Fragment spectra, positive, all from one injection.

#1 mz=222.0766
[70.0654,52] C4H8N+ loss of C7H4O4; [84.0810,33]; [86.0602,43] C4H8NO+ loss of C7H4O3; [86.0966,86]; [87.0442,70] C4H7O2+ loss of C7H5NO2; [95.0605,64]; [96.0445,112] C5H6NO+ loss of C6H6O3; [122.0577,208]; [136.0761,32] C8H10NO+ loss of C3H2O3; [137.1076,98]; [143.1182,58]; [152.0708,39] C8H10NO2+ loss of C3H2O2; [155.9747,65]; [162.0550,254] C9H8NO2+ loss of C2H4O2; [163.0390,56] C9H7O3+ loss of C2H5NO; [164.0706,361] C9H10NO2+ loss of C2H2O2; [175.0869,121]; [175.1193,34]; [176.0711,42] C10H10NO2+ loss of CH2O2; [176.0822,154]; [178.0865,140] C10H12NO2+ loss of CO2; [194.0816,91] C10H12NO3+ loss of CO; [200.9729,59]; [204.0660,31] C11H10NO3+ loss of H2O; [204.1021,154]; [205.0973,47]; [206.0818,39]; [222.0764,999] precursor
ID: The ion is C11H12NO4+. Confidence 0.92. Observed at 0.5 min.

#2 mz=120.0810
[61.0111,8]; [63.9981,14]; [73.0844,9]; [76.9985,5]; [79.0214,204]; [86.0037,17]; [91.0542,26] C7H7+ loss of CH3N; [93.0699,89] C7H9+ loss of HCN; [94.0732,5]; [95.0088,6]; [95.0493,11]; [97.0077,19]; [102.0130,10]; [103.0543,220] C8H7+ loss of NH3; [104.0576,24]; [118.0653,5]; [120.0810,999] precursor
ID: The ion is C8H10N+. Confidence 0.99. Observed at 0.5 min.

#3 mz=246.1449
[56.0500,215] C3H6N+ loss of C7H14N2O4; [70.0654,495] C4H8N+ loss of C6H12N2O4; [72.0811,246] C4H10N+ loss of C6H10N2O4; [84.0445,274] C4H6NO+ loss of C6H14N2O3; [86.0965,397] C5H12N+ loss of C5H8N2O4; [87.0553,327] C3H7N2O+ loss of C7H13NO3; [104.0529,587]; [113.9638,189]; [116.0708,999] C5H10NO2+ loss of C5H10N2O2; [130.0502,391] C5H8NO3+ loss of C5H12N2O; [130.0866,371] C6H12NO2+ loss of C4H8N2O2; [132.1021,276] C6H14NO2+ loss of C4H6N2O2; [141.1026,383] C7H13N2O+ loss of C3H7NO3; [154.0863,205] C8H12NO2+ loss of C2H8N2O2; [159.0764,395] C6H11N2O3+ loss of C4H9NO; [166.0864,604] C9H12NO2+ loss of CH8N2O2; [176.0920,975] C7H14NO4+ loss of C3H6N2; [183.1130,191] C9H15N2O2+ loss of CH5NO2; [184.0430,726]; [187.1082,406] C8H15N2O3+ loss of C2H5NO; [200.0921,292] C9H14NO4+ loss of CH6N2; [200.1288,218]; [200.1387,187] C9H18N3O2+ loss of CH2O2; [201.1236,343] C9H17N2O3+ loss of CH3NO; [212.0920,597]; [229.1183,497] C10H17N2O4+ loss of NH3; [230.0483,758]; [246.1476,287] precursor
ID: C10H20N3O4+; most likely C10H19N3O4 as [M+H]+. No structure assigned. Confidence 0.96. Observed at 0.6 min.

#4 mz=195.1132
[57.0704,66] C4H9+ loss of C6H6N2O2; [58.0656,32] C3H8N+ loss of C7H7NO2; [59.0496,28]; [70.0655,34] C4H8N+ loss of C6H7NO2; [81.0336,84] C5H5O+ loss of C5H10N2O; [87.0441,59] C4H7O2+ loss of C6H8N2; [89.0597,54]; [96.0444,723] C5H6NO+ loss of C5H9NO; [97.0478,53]; [100.0758,38] C5H10NO+ loss of C5H5NO; [101.0598,130] C5H9O2+ loss of C5H6N2; [108.0809,30] C7H10N+ loss of C3H5NO2; [110.0602,87] C6H8NO+ loss of C4H7NO; [122.0602,33] C7H8NO+ loss of C3H7NO; [125.0711,76] C6H9N2O+ loss of C4H6O; [136.0760,48] C8H10NO+ loss of C2H5NO; [149.0713,29] C8H9N2O+ loss of C2H6O; [150.0916,151] C9H12NO+ loss of CH3NO; [151.0867,54] C8H11N2O+ loss of C2H4O; [168.0658,29]; [172.9525,55]; [173.0295,37]; [177.1027,32] C10H13N2O+ loss of H2O; [178.0500,31]; [178.0865,359] C10H12NO2+ loss of NH3; [179.0819,100] C9H11N2O2+ loss of CH4; [191.0403,41]; [195.1133,999] precursor
ID: The ion is C10H15N2O2+. Confidence 0.91. Observed at 0.5 min.

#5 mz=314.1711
[56.0500,26]; [70.0655,104] C4H8N+; [72.0811,55] C4H10N+; [81.0337,33]; [82.0653,22]; [84.0444,25]; [84.0809,107] C5H10N+; [86.0965,39]; [100.0757,19]; [114.0552,31]; [116.0709,81] C5H10NO2+ loss of C9H14N2O3; [126.0553,25]; [130.0867,35]; [136.0621,44]; [140.0710,117] C7H10NO2+ loss of C7H14N2O3; [142.0867,26]; [152.0708,20]; [154.0865,21]; [168.0658,23]; [183.1133,31]; [185.0921,22]; [197.0926,97] C9H13N2O3+ loss of C5H11NO2; [209.0270,49]; [211.1080,632] C10H15N2O3+ loss of C4H9NO2; [212.1116,78]; [217.1188,27]; [269.1133,999] C12H17N2O5+ loss of C2H7N; [270.1169,149]
ID: Best ion formula, uncertain: C14H24N3O5+. Confidence 0.66. Observed at 0.5 min.

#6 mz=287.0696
[70.0654,133] C4H8N+; [72.0811,83] C4H10N+; [84.0445,64] C4H6NO+; [84.0809,69] C5H10N+; [86.0966,50] C5H12N+; [98.0602,109] C5H8NO+ loss of C6H7NO4S; [110.0601,56] C6H8NO+ loss of C5H7NO4S; [115.0215,50] C5H7OS+ loss of C6H8N2O4; [116.0707,70] C5H10NO2+ loss of C6H5NO3S; [126.0552,176] C6H8NO2+ loss of C5H7NO3S; [129.0662,49] C5H9N2O2+ loss of C6H6O3S; [138.0377,106] C7H8NS+ loss of C4H7NO5; [140.0710,65] C7H10NO2+ loss of C4H5NO3S; [142.0867,46] C7H12NO2+ loss of C4H3NO3S; [144.1021,125]; [156.0481,61] C7H10NOS+ loss of C4H5NO4; [166.0319,46] C8H8NOS+ loss of C3H7NO4; [173.0927,54] C7H13N2O3+ loss of C4H2O2S; [183.1131,99] C9H15N2O2+ loss of C2O3S; [184.0431,999] C8H10NO2S+ loss of C3H5NO3; [185.0465,100]; [192.0664,66] C10H10NO3+ loss of CH5NO2S; [208.8832,69]; [241.0640,141] C10H13N2O3S+ loss of CH2O2; [259.0747,322] C10H15N2O4S+ loss of CO; [264.8733,54]; [270.1120,47]; [287.0697,476] precursor
ID: The ion is C11H15N2O5S+. Confidence 0.99. Observed at 0.7 min.

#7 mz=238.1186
[70.0655,297] C4H8N+ loss of C7H8N2O3; [72.0811,37]; [84.0809,67] C5H10N+ loss of C6H6N2O3; [86.0965,68] C5H12N+ loss of C6H4N2O3; [89.0598,47]; [98.0601,90] C5H8NO+ loss of C6H8N2O2; [107.0493,60] C7H7O+ loss of C4H9N3O2; [110.0602,43] C6H8NO+ loss of C5H8N2O2; [125.0712,105] C6H9N2O+ loss of C5H7NO2; [159.1129,57]; [164.0708,35]; [165.1027,64] C9H13N2O+ loss of C2H3NO2; [167.0817,36]; [167.1180,193] C9H15N2O+ loss of C2HNO2; [175.0868,39]; [192.0660,249] C10H10NO3+ loss of CH6N2; [192.1022,107]; [193.0696,46]; [193.0976,83] C10H13N2O2+ loss of CH3NO; [193.1341,51]; [193.9305,34]; [194.0814,53] C10H12NO3+ loss of CH4N2; [195.1133,999] C10H15N2O2+ loss of HNCO; [196.1168,133]; [220.0974,76]; [222.0761,52]; [222.1127,47]; [238.1187,158] precursor
ID: The ion is C11H16N3O3+. Confidence 0.91. Observed at 0.5 min.

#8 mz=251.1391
[69.0702,66] C5H9+ loss of C8H10N2O3; [70.0654,85] C4H8N+ loss of C9H11NO3; [72.0810,49] C4H10N+ loss of C9H9NO3; [76.0395,84] C2H6NO2+ loss of C11H13NO; [80.0496,764] C5H6N+ loss of C8H13NO3; [81.0530,48]; [84.0808,111] C5H10N+ loss of C8H9NO3; [86.0965,42] C5H12N+ loss of C8H7NO3; [88.0392,61] C3H6NO2+ loss of C10H13NO; [90.0549,58] C3H8NO2+ loss of C10H11NO; [96.0444,33] C5H6NO+ loss of C8H13NO2; [115.0867,44] C5H11N2O+ loss of C8H8O2; [120.0810,44] C8H10N+ loss of C5H9NO3; [145.0648,59] C10H9O+ loss of C3H10N2O2; [148.1122,162] C10H14N+ loss of C3H5NO3; [163.0389,50] C9H7O3+ loss of C4H12N2; [163.0749,48] C10H11O2+ loss of C3H8N2O; [165.0547,34] C9H9O3+ loss of C4H10N2; [166.0864,37] C9H12NO2+ loss of C4H7NO; [178.0865,42] C10H12NO2+ loss of C3H7NO; [192.1030,32] C11H14NO2+ loss of C2H5NO; [205.0972,40] C11H13N2O2+ loss of C2H6O; [206.0814,311] C11H12NO3+ loss of C2H7N; [206.1027,40]; [207.1131,48] C11H15N2O2+ loss of C2H4O; [234.0755,40]; [234.1123,68] C13H16NO3+ loss of NH3; [251.1389,999] precursor
ID: The ion is C13H19N2O3+. Confidence 0.93. Observed at 0.8 min.

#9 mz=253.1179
[70.0654,244] C4H8N+ loss of C8H9NO4; [81.0336,36] C5H5O+ loss of C7H12N2O3; [84.0809,79] C5H10N+ loss of C7H7NO4; [87.0441,44] C4H7O2+ loss of C8H10N2O2; [96.0444,328] C5H6NO+ loss of C7H11NO3; [100.0758,81] C5H10NO+ loss of C7H7NO3; [107.0492,41] C7H7O+ loss of C5H10N2O3; [120.0810,36] C8H10N+ loss of C4H7NO4; [130.0865,38] C6H12NO2+ loss of C6H5NO2; [136.0759,39] C8H10NO+ loss of C4H7NO3; [188.1184,56]; [190.0864,44] C11H12NO2+ loss of CH5NO2; [191.1183,41] C11H15N2O+ loss of CH2O3; [195.1133,91] C10H15N2O2+ loss of C2H2O2; [206.1176,140]; [206.1286,37]; [207.1132,415] C11H15N2O2+ loss of CH2O2; [208.0967,55] C11H14NO3+ loss of CH3NO; [208.1164,53]; [219.1129,57]; [235.1072,39] C12H15N2O3+ loss of H2O; [235.1441,150]; [236.0922,83] C12H14NO4+ loss of NH3; [236.1279,48]; [237.1228,67]; [237.1599,106]; [238.1183,87]; [253.1182,999] precursor
ID: The ion is C12H17N2O4+. Confidence 1.00. Observed at 0.6 min.

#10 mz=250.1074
[69.0702,40] C5H9+ loss of C8H7NO4; [70.0654,57] C4H8N+ loss of C9H8O4; [72.0811,83] C4H10N+ loss of C9H6O4; [80.0497,248] C5H6N+ loss of C8H10O4; [81.0337,67] C5H5O+ loss of C8H11NO3; [84.0810,53] C5H10N+ loss of C8H6O4; [86.0964,57] C5H12N+ loss of C8H4O4; [89.1073,45]; [91.8883,40]; [96.0444,41] C5H6NO+ loss of C8H10O3; [98.0602,59] C5H8NO+ loss of C8H8O3; [113.0600,75] C6H9O2+ loss of C7H7NO2; [126.0553,93] C6H8NO2+ loss of C7H8O2; [130.0866,55] C6H12NO2+ loss of C7H4O2; [138.0553,64] C7H8NO2+ loss of C6H8O2; [155.0706,61] C8H11O3+ loss of C5H5NO; [161.0597,46] C10H9O2+ loss of C3H7NO2; [163.0391,87] C9H7O3+ loss of C4H9NO; [179.0708,61] C10H11O3+ loss of C3H5NO; [204.0658,61] C11H10NO3+ loss of C2H6O; [204.0865,56]; [204.1024,54] C12H14NO2+ loss of CH2O2; [206.0818,53] C11H12NO3+ loss of C2H4O; [232.0968,60] C13H14NO3+ loss of H2O; [233.0915,62]; [234.0755,51] C12H12NO4+ loss of CH4; [234.1125,89]; [250.1075,999] precursor
ID: The ion is C13H16NO4+. Confidence 0.97. Observed at 0.7 min.

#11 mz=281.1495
[55.0547,48] C4H7+; [70.0655,71]; [72.0811,966] C4H10N+; [73.0844,57]; [81.0337,53]; [84.0809,62]; [87.0441,40]; [96.0444,33]; [100.0758,54]; [119.0494,46] C8H7O+ loss of C6H14N2O3; [123.0793,76]; [126.0554,34]; [136.0761,999] C8H10NO+ loss of C6H11NO3; [137.0794,103]; [165.0548,57] C9H9O3+ loss of C5H12N2O; [167.0821,32]; [182.0815,135] C9H12NO3+ loss of C5H9NO; [195.1133,55]; [209.0922,30]; [218.1403,34]; [223.0602,55]; [235.1444,46] C13H19N2O2+ loss of CH2O2; [236.0907,40]; [237.0870,29]; [264.0866,36]; [264.1231,88]; [264.1343,29]; [281.1490,341] precursor
ID: Level 3: C14H20N2O4 | [M+H]+ | Val-Tyr or isomer | CC(C)C(N)C(=O)NC(Cc1ccc(O)cc1)C(=O)O Ambiguous: Tyrosyl-Valine (CC(C)C(NC(=O)C(N)Cc1ccc(O)cc1)C(=O)O) fits too. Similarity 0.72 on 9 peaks. Observed at 0.6 min.

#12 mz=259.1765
[70.0654,290] C4H8N+ loss of C7H15N3O3; [71.0494,77] C4H7O+ loss of C7H16N4O2; [72.0811,68] C4H10N+ loss of C7H13N3O3; [74.0967,274] C4H12N+ loss of C7H11N3O3; [81.0337,88] C5H5O+ loss of C6H18N4O2; [84.0808,147] C5H10N+ loss of C6H13N3O3; [86.0965,209] C5H12N+ loss of C6H11N3O3; [95.0603,196] C5H7N2+ loss of C6H16N2O3; [99.0441,89] C5H7O2+ loss of C6H16N4O; [101.0710,128] C4H9N2O+ loss of C7H14N2O2; [112.0871,229] C5H10N3+ loss of C6H13NO3; [115.0866,138] C5H11N2O+ loss of C6H12N2O2; [116.0708,138] C5H10NO2+ loss of C6H13N3O; [121.0649,453] C8H9O+ loss of C3H14N4O2; [132.1022,137] C6H14NO2+ loss of C5H9N3O; [136.0758,66] C8H10NO+ loss of C3H13N3O2; [152.0704,72] C8H10NO2+ loss of C3H13N3O; [158.0924,289] C6H12N3O2+ loss of C5H11NO; [165.1021,104] C9H13N2O+ loss of C2H10N2O2; [175.1191,212] C6H15N4O2+ loss of C5H8O; [195.0656,66]; [196.0973,96]; [197.0811,69]; [198.0764,72]; [199.1449,68] C10H19N2O2+ loss of CH4N2O; [200.1286,175] C10H18NO3+ loss of CH5N3; [242.1497,140] C11H20N3O3+ loss of NH3; [259.1764,999] precursor
ID: C11H23N4O3+; most likely C11H22N4O3 as [M+H]+. No structure assigned. Likely class: Carboxylic acids and derivatives. Confidence 0.94. Observed at 0.8 min.
Structure candidates for C11H22N4O3 [M+H]+, most likely first: Arg-C5:0, CCCCC(=O)NC(CCCNC(=N)N)C(=O)O (in silico) (10%); CC(C)CC(=O)NC(CCCNC(=N)N)C(=O)O (in silico) (9%); something else (81%)

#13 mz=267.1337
[55.0548,26] C4H7+; [57.0703,34] C4H9+; [70.0654,28] C4H8N+ loss of C9H11NO4; [81.0336,72] C5H5O+ loss of C8H14N2O3; [83.0492,37] C5H7O+ loss of C8H12N2O3; [84.0809,51] C5H10N+ loss of C8H9NO4; [88.0394,149] C3H6NO2+ loss of C10H13NO2; [90.0551,136] C3H8NO2+ loss of C10H11NO2; [96.0444,648] C5H6NO+ loss of C8H13NO3; [96.0808,21]; [97.0478,28]; [107.0491,22]; [113.9639,49]; [120.0810,32] C8H10N+ loss of C5H9NO4; [123.0443,71] C7H7O2+ loss of C6H12N2O2; [127.0391,28] C6H7O3+ loss of C7H12N2O; [130.0866,36] C6H12NO2+ loss of C7H7NO2; [136.0622,37]; [141.0661,39] C6H9N2O2+ loss of C7H10O2; [165.0549,47] C9H9O3+ loss of C4H10N2O; [206.0820,21]; [207.1122,22]; [221.1285,45] C12H17N2O2+ loss of CH2O2; [222.0764,28] C11H12NO4+ loss of C2H7N; [222.1127,65] C12H16NO3+ loss of CH3NO; [250.1071,28] C13H16NO4+ loss of NH3; [251.1013,31]; [267.1339,999] precursor
ID: The ion is C13H19N2O4+. Likely class: Carboxylic acids and derivatives. Confidence 0.94. Observed at 0.7 min.

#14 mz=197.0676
[69.0451,10]; [70.0654,20] C4H8N+ loss of C3HN3O3; [106.9920,12]; [110.0601,13]; [121.0762,13]; [124.0760,12]; [132.0448,10]; [133.0763,22]; [140.0458,351] C5H6N3O2+ loss of C2H3NO; [141.0493,20]; [149.0713,58]; [150.0551,23]; [150.9512,10]; [151.0757,14]; [151.0867,29]; [152.0709,32]; [153.1023,31]; [158.0030,18]; [158.0561,55] C5H8N3O3+ loss of C2HN; [161.0709,81]; [167.0819,17]; [174.9851,20]; [179.0818,264]; [180.0659,23]; [180.0851,30]; [180.1022,12]; [182.0447,22]; [197.0674,999] precursor
ID: C7H9N4O3+; most likely C7H8N4O3 as [M+H]+. No structure assigned. Confidence 0.95. Observed at 0.9 min.
Structure candidates for C7H8N4O3 [M+H]+, most likely first: 1,7-dimethyluric acid, Cn1c(=O)[nH]c2[nH]c(=O)n(C)c2c1=O (28%); 1,9-dimethyluric acid, Cn1c(=O)[nH]c2c([nH]c(=O)n2C)c1=O (4%); 1,3-dimethyluric acid, Cn1c(=O)c2[nH]c(=O)[nH]c2n(C)c1=O (4%); something else (64%)

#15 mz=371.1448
[70.0655,229] C4H8N+; [81.0336,44] C5H5O+; [84.0444,124] C4H6NO+; [84.0810,83] C5H10N+; [86.0966,35]; [97.0285,257] C5H5O2+; [100.0757,94] C5H10NO+; [113.0599,128] C6H9O2+; [116.0708,662] C5H10NO2+; [117.0740,36]; [118.0864,49] C5H12NO2+; [127.0392,241] C6H7O3+; [128.0709,205] C6H10NO2+; [130.0867,39]; [139.0393,43] C7H7O3+; [163.0393,50] C9H7O3+; [164.0705,109] C9H10NO2+; [181.0973,91] C9H13N2O2+ loss of C7H10O6; [192.0659,482] C10H10NO3+ loss of C6H13NO5; [193.0698,67]; [209.0925,134] C10H13N2O3+ loss of C6H10O5; [220.0601,79] C11H10NO4+ loss of C5H13NO4; [227.1026,999] C10H15N2O4+ loss of C6H8O4; [228.1061,142]; [239.1023,65] C11H15N2O4+ loss of C5H8O4; [323.1238,46] C15H19N2O6+ loss of CH4O2; [335.1235,152] C16H19N2O6+ loss of 2 H2O; [353.1339,99] C16H21N2O7+ loss of H2O
ID: The ion is C16H23N2O8+. Likely class: Carboxylic acids and derivatives. Confidence 1.00. Observed at 0.5 min.

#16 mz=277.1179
[70.0654,66] C4H8N+; [80.0496,68] C5H6N+ loss of C9H11NO4; [81.0336,97] C5H5O+ loss of C9H12N2O3; [83.0492,40] C5H7O+ loss of C9H10N2O3; [84.0809,29] C5H10N+ loss of C9H7NO4; [86.0964,15]; [103.0544,28] C8H7+ loss of C6H10N2O4; [107.0494,20]; [114.0551,87] C5H8NO2+ loss of C9H9NO2; [116.0707,58] C5H10NO2+ loss of C9H7NO2; [131.0493,35] C9H7O+ loss of C5H10N2O3; [149.0234,26] C8H5O3+ loss of C6H12N2O; [152.1072,14]; [157.0607,30] C6H9N2O3+ loss of C8H8O; [168.0807,30] C12H10N+ loss of C2H7NO4; [185.1075,238] C12H13N2+ loss of C2H4O4; [186.1111,24]; [197.0811,14]; [218.0809,20]; [219.0657,19]; [231.1128,533] C13H15N2O2+ loss of CH2O2; [232.0953,46]; [232.1161,82]; [236.9408,15]; [259.1065,41]; [260.0918,21]; [260.1267,14]; [277.1179,999] precursor
ID: C14H17N2O4+; most likely C14H16N2O4 as [M+H]+. No structure assigned. Confidence 0.82. Observed at 0.8 min.

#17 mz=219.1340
[57.0703,21]; [59.0496,25]; [60.0448,173] C2H6NO+ loss of C7H13NO3; [69.0702,28]; [70.0290,20]; [72.0447,83] C3H6NO+ loss of C6H13NO3; [73.0286,22]; [85.0649,64] C5H9O+ loss of C4H10N2O3; [86.0965,122] C5H12N+ loss of C4H7NO4; [87.0805,20]; [90.0550,999] C3H8NO2+ loss of C6H11NO2; [91.0583,22]; [95.0491,38]; [98.0237,69] C4H4NO2+ loss of C5H15NO2; [103.0754,71] C5H11O2+ loss of C4H8N2O2; [111.0442,23]; [116.0344,147] C4H6NO3+ loss of C5H13NO; [124.0759,117] C7H10NO+ loss of C2H9NO3; [132.1022,159] C6H14NO2+ loss of C3H5NO2; [142.0865,60] C7H12NO2+ loss of C2H7NO2; [166.0863,26]; [173.1287,103] C8H17N2O2+ loss of CH2O2; [174.1128,32]; [175.0869,36]; [184.0972,243] C9H14NO3+ loss of H2O + NH3; [202.1078,340] C9H16NO4+ loss of NH3; [203.1115,20]; [219.1336,37] precursor
ID: C9H19N2O4+; most likely C9H18N2O4 as [M+H]+. No structure assigned. Likely class: Carboxylic acids and derivatives. Confidence 0.96. Observed at 0.6 min.
Structure candidates for C9H18N2O4 [M+H]+, most likely first: Pantothenamide, CC(C)(CO)C(O)C(=O)NCCC(N)=O (47%); CC(C)(CN)C(O)C(=O)NCCC(=O)O (4%); something else (49%)

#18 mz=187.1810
[55.9349,42]; [57.0704,87] C4H9+ loss of C6H14N2O; [69.0702,35]; [72.0812,24]; [81.0701,22]; [85.0649,89] C5H9O+ loss of C5H14N2; [86.0965,999] C5H12N+ loss of C5H11NO; [87.0999,55]; [90.9478,23]; [97.0650,25]; [103.1231,88] C5H15N2+ loss of C5H8O; [105.9349,37]; [109.0649,20]; [113.9639,19]; [114.0915,67] C6H12NO+ loss of C4H11N; [118.9676,18]; [123.9457,27]; [125.0601,41]; [128.1073,42] C7H14NO+ loss of C3H9N; [128.9511,39]; [142.0502,19]; [142.0866,18]; [145.1340,38]; [163.9405,63]; [170.1542,335] C10H20NO+ loss of NH3; [171.1575,56]; [181.9512,20]; [187.1809,492] precursor
ID: C10H23N2O+; most likely C10H22N2O as [M+H]+. No structure assigned. Confidence 0.96. Observed at 0.9 min.
Structure candidates for C10H22N2O [M+H]+, most likely first: C5:0 Cadaverine, CCCCC(=O)NCCCCCN (in silico) (6%); N-(5-aminopentyl)-3-methylbutanamide, CC(C)CC(=O)NCCCCCN (in silico) (5%); something else (89%)

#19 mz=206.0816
[70.0655,26] C4H8N+ loss of C7H4O3; [80.0497,42] C5H6N+ loss of C6H6O3; [81.0337,100] C5H5O+ loss of C6H7NO2; [84.0444,29] C4H6NO+ loss of C7H6O2; [84.0809,28]; [84.9599,31]; [87.0441,24] C4H7O2+ loss of C7H5NO; [96.0445,31] C5H6NO+ loss of C6H6O2; [100.0758,172]; [101.0791,29]; [103.0544,26] C8H7+ loss of C3H5NO3; [108.0445,179] C6H6NO+ loss of C5H6O2; [136.0761,38] C8H10NO+ loss of C3H2O2; [142.0867,31]; [146.0599,24] C9H8NO+ loss of C2H4O2; [148.0759,49] C9H10NO+ loss of C2H2O2; [160.0609,43]; [160.0752,24] C10H10NO+ loss of CH2O2; [160.0972,28]; [161.0709,36]; [162.0553,39] C9H8NO2+ loss of C2H4O; [162.0912,38] C10H12NO+ loss of CO2; [171.0652,38]; [178.0867,39] C10H12NO2+ loss of CO; [184.9698,69]; [188.0710,44] C11H10NO2+ loss of H2O; [189.1029,24]; [206.0816,999] precursor
ID: C11H12NO3+; most likely C11H11NO3 as [M+H]+. No structure assigned. Confidence 0.73. Observed at 0.6 min.

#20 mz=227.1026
[70.0654,999] C4H8N+ loss of C6H7NO4; [71.0688,58]; [74.0239,50] C2H4NO2+ loss of C8H11NO2; [84.0445,659] C4H6NO+ loss of C6H9NO3; [84.0809,72] C5H10N+ loss of C5H5NO4; [96.0444,43] C5H6NO+ loss of C5H9NO3; [110.0601,50] C6H8NO+ loss of C4H7NO3; [111.0442,61] C6H7O2+ loss of C4H8N2O2; [112.0758,29]; [114.0551,38]; [116.0707,765] C5H10NO2+ loss of C5H5NO2; [117.0740,44]; [124.0396,32]; [138.0553,117] C7H8NO2+ loss of C3H7NO2; [139.0393,434] C7H7O3+ loss of C3H8N2O; [154.0500,222] C7H8NO3+ loss of C3H7NO; [156.0656,40]; [165.0546,53] C9H9O3+ loss of CH6N2O; [168.0292,59] C7H6NO4+ loss of C3H9N; [181.0973,494] C9H13N2O2+ loss of CH2O2; [182.0451,137] C8H8NO4+ loss of C2H7N; [182.1007,49]; [186.0400,47]; [200.0559,74]; [209.0923,535] C10H13N2O3+ loss of H2O; [210.0959,71]; [211.0605,58]; [227.1024,248] precursor
ID: The ion is C10H15N2O4+. Likely class: Carboxylic acids and derivatives. Confidence 1.00. Observed at 0.6 min.
